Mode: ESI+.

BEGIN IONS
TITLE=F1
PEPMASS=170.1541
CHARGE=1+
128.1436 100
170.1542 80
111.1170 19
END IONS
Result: C10H20NO+; most likely C10H19NO as [M+H]+. No structure assigned. Elutes at 10.2 min.
Peaks: 170.1542: precursor; 128.1436: C8H18N+ loss of C2H2O; 111.1170: C8H15+ loss of C2H5NO
Candidates for C10H19NO [M+H]+, with the chance of each: 0.30 N-oct-7-enylacetamide, C=CCCCCCCNC(C)=O; 0.70 none of these

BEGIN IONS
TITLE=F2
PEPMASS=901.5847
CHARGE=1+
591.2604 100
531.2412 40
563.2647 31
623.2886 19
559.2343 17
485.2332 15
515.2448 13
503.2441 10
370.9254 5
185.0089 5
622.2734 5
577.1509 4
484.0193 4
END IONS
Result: C56H77N4O6+; most likely C56H76N4O6 as [M+H]+. No structure assigned. Elutes at 11.1 min.
Peaks: 623.2886: C36H39N4O6+; 591.2604: C35H35N4O5+; 563.2647: C34H35N4O4+; 559.2343: C34H31N4O4+; 185.0089: C7H5O6+

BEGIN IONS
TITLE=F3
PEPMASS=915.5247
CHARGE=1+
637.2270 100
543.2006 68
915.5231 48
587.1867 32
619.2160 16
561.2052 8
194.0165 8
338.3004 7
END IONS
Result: No confident match or formula. Elutes at 11.0 min.

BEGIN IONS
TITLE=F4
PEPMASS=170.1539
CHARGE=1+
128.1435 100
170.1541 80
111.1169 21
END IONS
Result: C10H20NO+; most likely C10H19NO as [M+H]+. No structure assigned. Elutes at 11.2 min.
Peaks: 170.1541: precursor; 128.1435: C8H18N+ loss of C2H2O; 111.1169: C8H15+ loss of C2H5NO

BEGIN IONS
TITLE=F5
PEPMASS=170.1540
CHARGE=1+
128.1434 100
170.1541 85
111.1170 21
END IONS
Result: C10H20NO+; most likely C10H19NO as [M+H]+. No structure assigned. Elutes at 11.1 min.
Peaks: 170.1541: precursor; 128.1434: C8H18N+ loss of C2H2O; 111.1170: C8H15+ loss of C2H5NO
Candidates for C10H19NO [M+H]+, with the chance of each: 0.30 N-oct-7-enylacetamide, C=CCCCCCCNC(C)=O; 0.70 none of these

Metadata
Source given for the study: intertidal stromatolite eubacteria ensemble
Mass spectrometer: Q Exactive
Preparation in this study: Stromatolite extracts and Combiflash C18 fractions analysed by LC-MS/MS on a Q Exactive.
Setting: intertidal pool
Dataset: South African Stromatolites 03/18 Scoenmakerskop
